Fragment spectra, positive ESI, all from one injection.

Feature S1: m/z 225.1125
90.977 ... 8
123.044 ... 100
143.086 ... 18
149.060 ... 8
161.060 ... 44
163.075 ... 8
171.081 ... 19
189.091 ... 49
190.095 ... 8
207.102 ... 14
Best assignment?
C12H17O4+; most likely C12H16O4 as [M+H]+. No structure assigned. RT 0.8 min.
Peak formulas, by exact mass: m/z 123.044 C7H7O2+ | m/z 143.086 C11H11+ (CH6O4 lost) | m/z 149.060 C9H9O2+ (C3H8O2 lost) | m/z 161.060 C10H9O2+ (C2H8O2 lost) | m/z 163.075 C10H11O2+ (C2H6O2 lost) | m/z 171.081 C12H11O+ (3 H2O lost) | m/z 189.091 C12H13O2+ (2 H2O lost) | m/z 207.102 C12H15O3+ (H2O lost)

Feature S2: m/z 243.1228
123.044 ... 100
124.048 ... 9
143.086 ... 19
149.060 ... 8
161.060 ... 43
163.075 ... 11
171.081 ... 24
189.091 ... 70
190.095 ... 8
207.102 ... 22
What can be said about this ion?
C12H19O5+; most likely C12H18O5 as [M+H]+. No structure assigned. RT 0.8 min.
Peak formulas, by exact mass: m/z 123.044 C7H7O2+ | m/z 143.086 C11H11+ | m/z 149.060 C9H9O2+ (C3H10O3 lost) | m/z 161.060 C10H9O2+ (C2H10O3 lost) | m/z 163.075 C10H11O2+ (C2H8O3 lost) | m/z 171.081 C12H11O+ (H8O4 lost) | m/z 189.091 C12H13O2+ (3 H2O lost) | m/z 207.102 C12H15O3+ (2 H2O lost)

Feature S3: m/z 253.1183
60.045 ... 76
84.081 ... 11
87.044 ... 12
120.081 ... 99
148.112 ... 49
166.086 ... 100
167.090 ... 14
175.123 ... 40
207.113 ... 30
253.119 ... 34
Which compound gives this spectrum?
Tentative: Ser-phe (C12H16N2O4, [M+H]+), c1ccccc1CC(NC(=O)C(N)CO)C(=O)O, or a close isomer. RT 0.8 min.
Peak formulas, by exact mass: m/z 60.045 C2H6NO+ | m/z 84.081 C5H10N+ | m/z 120.081 C8H10N+ | m/z 166.086 C9H12NO2+ (C3H5NO2 lost) | m/z 207.113 C11H15N2O2+ (CH2O2 lost) | m/z 253.119 precursor

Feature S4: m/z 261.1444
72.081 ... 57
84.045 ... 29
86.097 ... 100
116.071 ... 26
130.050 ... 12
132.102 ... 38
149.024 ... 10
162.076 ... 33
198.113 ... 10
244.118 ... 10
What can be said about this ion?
C11H21N2O5+; most likely C11H20N2O5 as [M+H]+. No structure assigned. Class: Carboxylic acids and derivatives. RT 0.9 min.
Candidates for C11H20N2O5 [M+H]+, with the chance of each: 2-[(2-amino-3-methylbutanoyl)amino]hexanedioic acid, CC(C)C(N)C(=O)NC(CCCC(=O)O)C(=O)O (in silico): 6% | COC(=O)CCC(NC(=O)C(N)C(C)C)C(=O)O: 5% | not listed: 89%
Peak formulas, by exact mass: m/z 72.081 C4H10N+ | m/z 84.045 C4H6NO+ | m/z 86.097 C5H12N+ | m/z 116.071 C5H10NO2+ | m/z 130.050 C5H8NO3+ | m/z 132.102 C6H14NO2+ | m/z 162.076 C6H12NO4+ (C5H9NO lost) | m/z 198.113 C10H16NO3+ (CH5NO2 lost) | m/z 244.118 C11H18NO5+ (NH3 lost)

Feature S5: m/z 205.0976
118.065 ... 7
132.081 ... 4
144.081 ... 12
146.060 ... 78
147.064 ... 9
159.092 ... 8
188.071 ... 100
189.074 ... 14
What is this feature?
Putatively Tryptophan (C11H12N2O2, [M+H]+): c1cccc2c(CC(N)C(=O)O)c[nH]c12 Ambiguous: O=C(O)CNCc1c[nH]c2ccccc12 fits too. RT 1.0 min.
Peak formulas, by exact mass: m/z 118.065 C8H8N+ (C3H5NO2 lost) | m/z 132.081 C9H10N+ (C2H3NO2 lost) | m/z 144.081 C10H10N+ (CH3NO2 lost) | m/z 146.060 C9H8NO+ (C2H5NO lost) | m/z 159.092 C10H11N2+ (CH2O2 lost) | m/z 188.071 C11H10NO2+ (NH3 lost)

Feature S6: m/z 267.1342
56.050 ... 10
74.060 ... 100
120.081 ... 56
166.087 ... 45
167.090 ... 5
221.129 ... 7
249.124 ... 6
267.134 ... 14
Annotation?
Level 2: H-Thr-Phe-OH | C13H18N2O4 | [M+H]+ | CC(O)C(N)C(=O)NC(Cc1ccccc1)C(=O)O. Belongs to Organic acids and derivatives > Carboxylic acids and derivatives. RT 1.0 min.
Peak formulas, by exact mass: m/z 56.050 C3H6N+ | m/z 74.060 C3H8NO+ | m/z 120.081 C8H10N+ phenylalanine immonium | m/z 166.087 C9H12NO2+ (*NC(Cc1ccccc1)C(=O)O) | m/z 221.129 C12H17N2O2+ (CH2O2 lost) | m/z 249.124 C13H17N2O3+ (H2O lost) | m/z 267.134 precursor

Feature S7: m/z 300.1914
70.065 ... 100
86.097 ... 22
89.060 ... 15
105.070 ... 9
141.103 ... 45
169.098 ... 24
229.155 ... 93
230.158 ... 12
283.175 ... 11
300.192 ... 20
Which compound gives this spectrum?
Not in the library, but it fragments like diprotin A (CCC(C)C(N)C(=O)N1CCCC1C(=O)NC(C(=O)O)C(C)CC) offset by -42.0470 = -C3H6. (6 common, 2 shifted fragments) Likely C14H25N3O4, observed as [M+H]+. The link is tentative. RT 1.0 min.
Peak formulas, by exact mass: m/z 70.065 C4H8N+ | m/z 86.097 C5H12N+ | m/z 141.103 C7H13N2O+ | m/z 169.098 C8H13N2O2+ | m/z 229.155 C11H21N2O3+ (C3H5NO lost) | m/z 300.192 precursor

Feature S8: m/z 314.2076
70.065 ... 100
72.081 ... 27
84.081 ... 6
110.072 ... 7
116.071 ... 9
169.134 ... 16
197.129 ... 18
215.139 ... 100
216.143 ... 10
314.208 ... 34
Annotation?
C15H28N3O4+; most likely C15H27N3O4 as [M+H]+. No structure assigned. RT 1.1 min.
Candidates for C15H27N3O4 [M+H]+, with the chance of each: Val-Pro-Val, CC(C)C(N)C(=O)N1CCCC1C(=O)NC(C(=O)O)C(C)C: 22% | Pro-Val-Val, CC(C)C(NC(=O)C(NC(=O)C1CCCN1)C(C)C)C(=O)O: 8% | Val-Val-Pro, CC(C)C(N)C(=O)NC(C(=O)N1CCCC1C(=O)O)C(C)C: 6% | not listed: 64%
Peak formulas, by exact mass: m/z 70.065 C4H8N+ | m/z 72.081 C4H10N+ | m/z 84.081 C5H10N+ | m/z 110.072 C5H8N3+ | m/z 116.071 C5H10NO2+ | m/z 169.134 C9H17N2O+ | m/z 197.129 C10H17N2O2+ | m/z 215.139 C10H19N2O3+ (C5H9NO lost) | m/z 314.208 precursor

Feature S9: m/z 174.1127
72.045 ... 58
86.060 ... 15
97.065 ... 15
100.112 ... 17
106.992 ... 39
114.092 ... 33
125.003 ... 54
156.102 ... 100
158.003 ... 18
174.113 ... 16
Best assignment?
Composition C8H16NO3+; not identified further. RT 1.1 min.
Peak formulas, by exact mass: m/z 72.045 C3H6NO+ | m/z 86.060 C4H8NO+ (C4H8O2 lost) | m/z 97.065 C6H9O+ (C2H7NO2 lost) | m/z 100.112 C6H14N+ (C2H2O3 lost) | m/z 114.092 C6H12NO+ (C2H4O2 lost) | m/z 156.102 C8H14NO2+ (H2O lost) | m/z 174.113 precursor

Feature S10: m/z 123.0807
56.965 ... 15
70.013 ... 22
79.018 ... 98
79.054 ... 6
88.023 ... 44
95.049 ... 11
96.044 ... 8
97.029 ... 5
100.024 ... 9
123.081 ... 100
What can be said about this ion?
C8H11O+; most likely C8H10O as [M+H]+. No structure assigned. RT 1.2 min.
Peak formulas, by exact mass: m/z 79.018 C5H3O+ (C3H8 lost) | m/z 79.054 C6H7+ (C2H4O lost) | m/z 95.049 C6H7O+ (C2H4 lost) | m/z 123.081 precursor

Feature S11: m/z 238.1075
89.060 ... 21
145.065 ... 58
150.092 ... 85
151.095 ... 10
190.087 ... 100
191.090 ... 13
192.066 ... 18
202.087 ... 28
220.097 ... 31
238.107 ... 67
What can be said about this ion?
Composition C12H16NO4+; not identified further. RT 1.2 min.
Peak formulas, by exact mass: m/z 89.060 C4H9O2+ | m/z 145.065 C10H9O+ (C2H7NO3 lost) | m/z 150.092 C9H12NO+ (C3H4O3 lost) | m/z 190.087 C11H12NO2+ (CH4O2 lost) | m/z 192.066 C10H10NO3+ (C2H6O lost) | m/z 202.087 C12H12NO2+ (2 H2O lost) | m/z 220.097 C12H14NO3+ (H2O lost) | m/z 238.107 precursor

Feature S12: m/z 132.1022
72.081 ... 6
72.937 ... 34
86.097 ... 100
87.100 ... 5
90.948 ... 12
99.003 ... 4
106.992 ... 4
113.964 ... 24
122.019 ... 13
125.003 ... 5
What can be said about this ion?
Composition C6H14NO2+; not identified further. Class: Carboxylic acids and derivatives. Possibly formed in the source. RT 1.2 min.
Peak formulas, by exact mass: m/z 72.081 C4H10N+ (C2H4O2 lost) | m/z 86.097 C5H12N+ (CH2O2 lost)

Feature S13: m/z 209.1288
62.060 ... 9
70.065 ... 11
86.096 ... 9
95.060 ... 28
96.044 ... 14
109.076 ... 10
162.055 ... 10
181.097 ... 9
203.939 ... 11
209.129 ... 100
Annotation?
Composition C11H17N2O2+; not identified further. RT 1.3 min.
Peak formulas, by exact mass: m/z 62.060 C2H8NO+ | m/z 70.065 C4H8N+ | m/z 86.096 C5H12N+ | m/z 95.060 C5H7N2+ | m/z 96.044 C5H6NO+ | m/z 109.076 C6H9N2+ | m/z 181.097 C9H13N2O2+ (C2H4 lost) | m/z 209.129 precursor

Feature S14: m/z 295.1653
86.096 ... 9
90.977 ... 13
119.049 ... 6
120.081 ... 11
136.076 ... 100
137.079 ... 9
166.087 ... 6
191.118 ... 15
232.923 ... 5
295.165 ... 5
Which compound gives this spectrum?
Formula C15H22N2O4, ion [M+H]+. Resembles H-Tyr-Leu-OH (CC(C)CC(NC(=O)C(N)Cc1ccc(O)cc1)C(=O)O) but not peak for peak; possibly an isomer. The isomer H-Tyr-Ile-OH (CCC(C)C(NC(=O)C(N)Cc1ccc(O)cc1)C(=O)O) fits about as well. Belongs to Organic acids and derivatives / Carboxylic acids and derivatives. RT 1.6 min.
Peak formulas, by exact mass: m/z 86.096 C5H12N+ | m/z 119.049 C8H7O+ | m/z 120.081 C8H10N+ | m/z 136.076 C8H10NO+ | m/z 166.087 C9H12NO2+ | m/z 295.165 precursor

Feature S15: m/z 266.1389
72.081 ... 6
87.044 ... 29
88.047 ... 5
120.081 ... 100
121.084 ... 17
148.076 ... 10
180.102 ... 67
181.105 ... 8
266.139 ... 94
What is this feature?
Composition C14H20NO4+; not identified further. RT 1.6 min.
Peak formulas, by exact mass: m/z 72.081 C4H10N+ | m/z 87.044 C4H7O2+ | m/z 120.081 C8H10N+ | m/z 148.076 C9H10NO+ | m/z 180.102 C10H14NO2+ (C4H6O2 lost) | m/z 266.139 precursor

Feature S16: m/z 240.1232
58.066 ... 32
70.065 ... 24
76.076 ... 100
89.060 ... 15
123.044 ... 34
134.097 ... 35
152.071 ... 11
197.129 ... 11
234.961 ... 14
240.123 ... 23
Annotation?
Composition C12H18NO4+; not identified further. RT 1.7 min.
Peak formulas, by exact mass: m/z 58.066 C3H8N+ | m/z 70.065 C4H8N+ | m/z 76.076 C3H10NO+ | m/z 89.060 C4H9O2+ | m/z 123.044 C7H7O2+ | m/z 134.097 C9H12N+ | m/z 152.071 C8H10NO2+ (C4H8O2 lost) | m/z 240.123 precursor

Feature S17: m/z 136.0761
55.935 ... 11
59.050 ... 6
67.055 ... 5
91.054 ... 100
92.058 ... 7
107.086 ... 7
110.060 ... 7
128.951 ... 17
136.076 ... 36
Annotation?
Composition C8H10NO+; not identified further. RT 1.8 min.
Peak formulas, by exact mass: m/z 59.050 C3H7O+ (C5H3N lost) | m/z 67.055 C5H7+ (C3H3NO lost) | m/z 91.054 C7H7+ (CH3NO lost) | m/z 110.060 C6H8NO+ (C2H2 lost) | m/z 136.076 precursor

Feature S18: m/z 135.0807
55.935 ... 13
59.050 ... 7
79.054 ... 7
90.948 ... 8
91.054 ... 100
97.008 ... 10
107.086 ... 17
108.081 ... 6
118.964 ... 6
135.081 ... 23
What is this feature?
Composition C9H11O+; not identified further. RT 1.9 min.
Peak formulas, by exact mass: m/z 59.050 C3H7O+ (C6H4 lost) | m/z 79.054 C6H7+ (C3H4O lost) | m/z 91.054 C7H7+ (C2H4O lost) | m/z 107.086 C8H11+ (CO lost) | m/z 135.081 precursor

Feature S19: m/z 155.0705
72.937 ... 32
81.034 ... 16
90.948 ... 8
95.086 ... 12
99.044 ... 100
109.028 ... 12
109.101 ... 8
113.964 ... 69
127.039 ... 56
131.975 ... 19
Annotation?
Composition C8H11O3+; not identified further. Possibly formed in the source. RT 2.0 min.
Peak formulas, by exact mass: m/z 81.034 C5H5O+ (C3H6O2 lost) | m/z 99.044 C5H7O2+ (C3H4O lost) | m/z 109.028 C6H5O2+ (C2H6O lost) | m/z 127.039 C6H7O3+ (C2H4 lost)

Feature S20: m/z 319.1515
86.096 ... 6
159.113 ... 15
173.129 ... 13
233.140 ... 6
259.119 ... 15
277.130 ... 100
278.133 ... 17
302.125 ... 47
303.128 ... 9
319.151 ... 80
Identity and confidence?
Tentative composition C14H19N6O3+. RT 2.0 min.
Peak formulas, by exact mass: m/z 86.096 C5H12N+ | m/z 159.113 C7H15N2O2+ | m/z 233.140 C12H17N4O+ (C2H2N2O2 lost) | m/z 259.119 C13H15N4O2+ (CH4N2O lost) | m/z 277.130 C13H17N4O3+ (CH2N2 lost) | m/z 302.125 C14H16N5O3+ (NH3 lost) | m/z 319.151 precursor

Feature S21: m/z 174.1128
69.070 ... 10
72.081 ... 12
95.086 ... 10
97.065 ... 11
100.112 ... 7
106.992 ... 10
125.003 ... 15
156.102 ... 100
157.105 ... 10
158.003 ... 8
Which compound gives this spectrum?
C8H16NO3+; most likely C8H15NO3 as [M+H]+. No structure assigned. RT 2.0 min.
Peak formulas, by exact mass: m/z 69.070 C5H9+ | m/z 72.081 C4H10N+ | m/z 95.086 C7H11+ (CH5NO3 lost) | m/z 97.065 C6H9O+ (C2H7NO2 lost) | m/z 100.112 C6H14N+ (C2H2O3 lost) | m/z 156.102 C8H14NO2+ (H2O lost)

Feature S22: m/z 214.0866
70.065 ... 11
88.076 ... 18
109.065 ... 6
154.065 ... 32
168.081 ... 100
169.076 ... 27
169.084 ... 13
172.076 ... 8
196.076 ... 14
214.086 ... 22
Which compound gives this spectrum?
Tentative composition C13H12NO2+. RT 2.1 min.
Peak formulas, by exact mass: m/z 109.065 C7H9O+ | m/z 154.065 C11H8N+ (C2H4O2 lost) | m/z 168.081 C12H10N+ (CH2O2 lost) | m/z 172.076 C11H10NO+ (C2H2O lost) | m/z 196.076 C13H10NO+ (H2O lost) | m/z 214.086 precursor

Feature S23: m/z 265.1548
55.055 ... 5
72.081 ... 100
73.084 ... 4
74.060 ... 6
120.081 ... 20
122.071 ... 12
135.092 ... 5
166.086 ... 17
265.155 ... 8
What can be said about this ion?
C14H20N2O3, seen as [M+H]+. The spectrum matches Valylphenylalanine, CC(C)C(N)C(=O)NC(Cc1ccccc1)C(=O)O (MSI level 2). Compound class: Organic acids and derivatives > Carboxylic acids and derivatives. RT 2.1 min.
Peak formulas, by exact mass: m/z 55.055 C4H7+ | m/z 72.081 C4H10N+ valine immonium | m/z 120.081 C8H10N+ phenylalanine immonium | m/z 166.086 C9H12NO2+ (*NC(Cc1ccccc1)C(=O)O) | m/z 265.155 precursor

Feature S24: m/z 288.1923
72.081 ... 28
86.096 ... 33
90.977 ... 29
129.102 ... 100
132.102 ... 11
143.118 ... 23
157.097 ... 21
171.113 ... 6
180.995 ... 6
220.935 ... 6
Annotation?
C13H26N3O4+; most likely C13H25N3O4 as [M+H]+. No structure assigned. Class: Carboxylic acids and derivatives. RT 2.1 min.
Candidates for C13H25N3O4 [M+H]+, with the chance of each: Gly-Val-Leu, CC(C)CC(NC(=O)C(NC(=O)CN)C(C)C)C(=O)O: 32% | Gly-Val-Ile, CCC(C)C(NC(=O)C(NC(=O)CN)C(C)C)C(=O)O: 7% | not listed: 61%
Peak formulas, by exact mass: m/z 72.081 C4H10N+ | m/z 86.096 C5H12N+ | m/z 129.102 C6H13N2O+ | m/z 132.102 C6H14NO2+ | m/z 143.118 C7H15N2O+ | m/z 157.097 C7H13N2O2+ | m/z 171.113 C8H15N2O2+

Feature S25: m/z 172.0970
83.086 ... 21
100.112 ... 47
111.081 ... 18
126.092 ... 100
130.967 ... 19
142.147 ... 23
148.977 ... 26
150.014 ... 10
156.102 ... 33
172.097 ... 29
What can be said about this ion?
Composition C8H14NO3+; not identified further. RT 2.1 min.
Peak formulas, by exact mass: m/z 83.086 C6H11+ (C2H3NO3 lost) | m/z 100.112 C6H14N+ (C2O3 lost) | m/z 111.081 C7H11O+ (CH3NO2 lost) | m/z 126.092 C7H12NO+ (CH2O2 lost) | m/z 172.097 precursor

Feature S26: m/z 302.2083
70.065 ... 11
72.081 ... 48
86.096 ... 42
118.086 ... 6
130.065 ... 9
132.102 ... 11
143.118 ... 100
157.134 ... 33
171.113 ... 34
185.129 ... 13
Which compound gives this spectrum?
C14H28N3O4+; most likely C14H27N3O4 as [M+H]+. No structure assigned. RT 2.1 min.
Candidates for C14H27N3O4 [M+H]+, with the chance of each: Ala-Val-Ile, CCC(C)C(NC(=O)C(NC(=O)C(C)N)C(C)C)C(=O)O: 17% | Ala-Val-Leu, CC(C)CC(NC(=O)C(NC(=O)C(C)N)C(C)C)C(=O)O: 12% | not listed: 71%
Peak formulas, by exact mass: m/z 70.065 C4H8N+ | m/z 72.081 C4H10N+ | m/z 86.096 C5H12N+ | m/z 118.086 C5H12NO2+ | m/z 130.065 C9H8N+ | m/z 132.102 C6H14NO2+ | m/z 143.118 C7H15N2O+ | m/z 157.134 C8H17N2O+ | m/z 171.113 C8H15N2O2+ | m/z 185.129 C9H17N2O2+

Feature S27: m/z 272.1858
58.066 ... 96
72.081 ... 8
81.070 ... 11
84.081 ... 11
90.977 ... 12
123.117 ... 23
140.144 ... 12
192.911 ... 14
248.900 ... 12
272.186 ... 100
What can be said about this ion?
C14H26NO4+; most likely C14H25NO4 as [M+H]+. No structure assigned. RT 2.2 min.
Candidates for C14H25NO4 [M+H]+, with the chance of each: COC(=O)CCC(=O)OC1CC(C)(C)NC(C)(C)C1: 30% | CC1(C)CC(OC(=O)CCCC(=O)O)CC(C)(C)N1: 28% | CC(CC(=O)OC1CC(C)(C)NC(C)(C)C1)C(=O)O: 4% | not listed: 38%
Peak formulas, by exact mass: m/z 58.066 C3H8N+ | m/z 72.081 C4H10N+ | m/z 81.070 C6H9+ | m/z 84.081 C5H10N+ | m/z 123.117 C9H15+ | m/z 140.144 C9H18N+ | m/z 272.186 precursor

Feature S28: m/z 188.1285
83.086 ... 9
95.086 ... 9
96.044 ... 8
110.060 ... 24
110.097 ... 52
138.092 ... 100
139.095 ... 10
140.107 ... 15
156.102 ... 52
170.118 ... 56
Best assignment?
C9H18NO3+; most likely C9H17NO3 as [M+H]+. No structure assigned. RT 2.2 min.
Peak formulas, by exact mass: m/z 83.086 C6H11+ | m/z 95.086 C7H11+ (C2H7NO3 lost) | m/z 96.044 C5H6NO+ (C4H12O2 lost) | m/z 110.060 C6H8NO+ (C3H10O2 lost) | m/z 110.097 C7H12N+ (C2H6O3 lost) | m/z 138.092 C8H12NO+ (CH6O2 lost) | m/z 140.107 C8H14NO+ (CH4O2 lost) | m/z 156.102 C8H14NO2+ (CH4O lost) | m/z 170.118 C9H16NO2+ (H2O lost)

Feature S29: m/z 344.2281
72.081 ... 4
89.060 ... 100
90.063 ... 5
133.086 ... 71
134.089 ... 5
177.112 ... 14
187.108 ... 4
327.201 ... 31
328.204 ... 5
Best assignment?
heptaethylene glycol, OCCOCCOCCOCCOCCOCCOCCO; C14H30O8, [M+NH4]+. No standard was run. Class: Organooxygen compounds. RT 2.2 min.
Candidates for C14H30O8 [M+NH4]+, with the chance of each: heptaethylene glycol, OCCOCCOCCOCCOCCOCCOCCO: 96% | not listed: 4%
Peak formulas, by exact mass: m/z 89.060 C4H9O2+ (*CCOCCO) | m/z 133.086 C6H13O3+ (*CCOCCOCCO) | m/z 177.112 C8H17O4+ (*CCOCCOCCOCCO) | m/z 327.201 C14H31O8+ (NH3 lost)

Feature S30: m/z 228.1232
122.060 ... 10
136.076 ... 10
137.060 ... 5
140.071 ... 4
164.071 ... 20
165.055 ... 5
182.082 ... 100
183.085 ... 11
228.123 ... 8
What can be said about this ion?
Composition C11H18NO4+; not identified further. RT 2.3 min.
Peak formulas, by exact mass: m/z 122.060 C7H8NO+ | m/z 136.076 C8H10NO+ (C3H8O3 lost) | m/z 137.060 C8H9O2+ (C3H9NO2 lost) | m/z 140.071 C7H10NO2+ (C4H8O2 lost) | m/z 164.071 C9H10NO2+ (C2H8O2 lost) | m/z 165.055 C9H9O3+ (C2H9NO lost) | m/z 182.082 C9H12NO3+ (C2H6O lost) | m/z 228.123 precursor
